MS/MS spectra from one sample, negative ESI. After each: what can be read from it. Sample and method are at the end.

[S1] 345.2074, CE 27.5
123.0816 100 (C8H11O-); 345.2070 18 (C21H29O4- precursor)
Call: Ion formula C21H29O4-; adduct and structure open.

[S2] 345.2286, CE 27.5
57.0345 1 (C3H5O-); 59.0140 4 (C2H3O2-); 125.0973 4 (C8H13O-); 127.1132 2 (C8H15O-); 139.1133 4 (C9H15O-); 171.1033 4 (C9H15O3-); 201.1141 1 (C10H17O4-); 247.2070 15 (C17H27O- loss of CH6O5); 265.2182 9 (C17H29O2- loss of CH4O4); 291.1967 5 (C18H27O3- loss of 3 H2O); 301.2440 1; 309.2078 18 (C18H29O4- loss of 2 H2O); 327.2182 23 (C18H31O5- loss of H2O); 345.2292 100 (C18H33O6- precursor)
Call: Likely formula C18H34O6 ([M-H]-, ion C18H33O6-). Likely class: Fatty Acyls.
Structure candidates for C18H34O6 [M-H]-, most likely first: Phloionic acid, O=C(O)CCCCCCCC(O)C(O)CCCCCCCC(=O)O 30% | O=C(O)CCCCCCCCC(O)C(O)CCCCCCC(=O)O (in silico) 3% | something else 67%

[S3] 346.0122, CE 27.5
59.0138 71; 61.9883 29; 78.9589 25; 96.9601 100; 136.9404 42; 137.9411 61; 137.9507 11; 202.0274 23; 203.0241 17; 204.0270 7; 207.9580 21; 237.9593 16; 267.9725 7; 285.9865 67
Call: Unassigned.

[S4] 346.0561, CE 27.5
78.9590 66 (O3P- metaphosphate); 96.9696 17 (H2O4P- dihydrogen phosphate); 107.0362 3 (C4H3N4-); 120.9695 9 (C2H2O4P-); 134.0473 53 (C5H4N5- deprotonated adenine); 138.0194 2; 211.0015 100 (C5H8O7P- (*C1OC(CO)C(OP(=O)(O)O)C1O)); 346.0560 11 (C10H13N5O7P- precursor)
Call: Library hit: 3'-AMP; C10H14N5O7P; [M-H]-; Nc1ncnc2c1ncn2C1OC(CO)C(OP(=O)(O)O)C1O. Regioisomers cannot be ruled out by MS2. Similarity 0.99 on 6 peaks.

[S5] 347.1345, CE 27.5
59.0138 9 (C2H3O2-); 73.0296 3; 137.0973 8 (C9H13O-); 155.1079 100 (C9H15O2-); 199.0979 46 (C10H15O4-); 275.1865 6; 347.1345 11 (C15H23O9- precursor)
Call: Ion formula C15H23O9-; adduct and structure open.

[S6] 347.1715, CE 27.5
57.0346 2; 59.0139 78 (C2H3O2-); 71.0138 32 (C3H3O2-); 72.9932 8 (C2HO3-); 85.0296 7 (C4H5O2-); 89.0244 28 (C3H5O3-); 101.0244 15 (C4H5O3-); 113.0244 10 (C5H5O3-); 119.0352 10 (C4H7O4-); 139.1130 11 (C9H15O-); 167.1078 100 (C10H15O2-); 185.1187 23 (C10H17O3-); 347.1717 85 (C16H27O8- precursor)
Call: Likely formula C16H28O8 ([M-H]-, ion C16H27O8-).

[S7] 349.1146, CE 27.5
57.0347 6 (C3H5O-); 59.0139 27 (C2H3O2-); 71.0138 22 (C3H3O2-); 72.9933 6 (C2HO3-); 75.0088 21 (C2H3O3-); 85.0295 21 (C4H5O2-); 87.0090 8 (C3H3O3-); 89.0247 8 (C3H5O3-); 95.0141 7 (C5H3O2-); 99.0090 10 (C4H3O3-); 99.0452 100 (C5H7O2-); 113.0246 23 (C5H5O3-); 249.0618 20 (C9H13O8-); 349.1147 64 (C14H21O10- precursor)
Call: Likely formula C14H22O10 ([M-H]-, ion C14H21O10-).

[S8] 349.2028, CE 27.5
51.9370 1; 59.0139 14 (C2H3O2-); 61.9885 2; 62.0741 1; 183.2172 2; 242.1314 7 (C16H18O2-•); 253.1605 7 (C18H21O- loss of C2H8O4); 271.1706 23 (C18H23O2- loss of C2H6O3); 287.1705 2; 287.2018 61 (C19H27O2- loss of CH2O3); 305.2130 9 (C19H29O3- loss of CO2); 331.1937 2; 349.2024 100 (C20H29O5- precursor)
Call: Likely formula C20H30O5 ([M-H]-, ion C20H29O5-).

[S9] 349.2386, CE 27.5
71.0505 2 (C4H7O-); 84.0235 2; 129.0921 5 (C7H13O2-); 261.2226 4 (C18H29O- loss of C3H4O3); 303.2341 3 (C20H31O2- loss of CH2O2); 305.2186 2; 305.2498 25 (C20H33O2- loss of CO2); 349.2392 100 (C21H33O4- precursor)
Call: Ion formula C21H33O4-; adduct and structure open.

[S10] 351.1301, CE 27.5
59.0138 14 (C2H3O2-); 71.0138 15 (C3H3O2-); 72.9931 4; 75.0087 13 (C2H3O3-); 85.0295 15 (C4H5O2-); 87.0087 8 (C3H3O3-); 89.0245 4; 99.0089 8 (C4H3O3-); 101.0608 100 (C5H9O2-); 113.0246 11 (C5H5O3-); 133.0299 8 (C8H5O2-); 191.0560 4 (C7H11O6-); 249.0615 11 (C9H13O8-); 351.1299 56 (C14H23O10- precursor)
Call: Likely formula C14H24O10 ([M-H]-, ion C14H23O10-).

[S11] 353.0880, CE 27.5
85.0296 13 (C4H5O2-); 87.0089 2 (C3H3O3-); 93.0346 4 (C6H5O-); 127.0402 3 (C6H7O3-); 191.0563 100 (C7H11O6-)
Call: Putatively Chlorogenic Acid (C16H18O9, [M-H]-): O=C(C=Cc1ccc(O)c(O)c1)OC1CC(O)(C(=O)O)CC(O)C1O The isomer 1-Caffeoylquinic acid (O=C(C=Cc1ccc(O)c(O)c1)OC1(C(=O)O)CC(O)C(O)C(O)C1) fits about as well. (Organic oxygen compounds / Organooxygen compounds).

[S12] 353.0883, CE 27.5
59.0140 5 (C2H3O2- acetate or sugar cross-ring ion); 67.0190 7 (C4H3O-); 85.0296 15 (C4H5O2-); 93.0346 35 (C6H5O-); 111.0454 6 (C6H7O2-); 134.0375 6; 135.0453 100 (C8H7O2- (*C=Cc1ccc(O)c(O)c1)); 137.0242 6 (C7H5O3-); 155.0353 6 (C7H7O4-); 161.0239 5 (C9H5O3- (*C(=O)C=Cc1ccc(O)c(O)c1)); 173.0456 85 (C7H9O5- (*C1C(O)CC(O)(C(=O)O)CC1O)); 179.0351 57 (C9H7O4- caffeate); 191.0563 72 (C7H11O6- quinate); 353.0884 10 (C16H17O9- precursor)
Call: [M-H]- of Cryptochlorogenic acid (C16H18O9); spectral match. O=C(C=Cc1ccc(O)c(O)c1)OC1C(O)CC(O)(C(=O)O)CC1O A positional isomer or stereoisomer could give the same spectrum.

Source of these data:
Study organism: Crataegus pinnatifida
Instrument: Q Exactive
Study: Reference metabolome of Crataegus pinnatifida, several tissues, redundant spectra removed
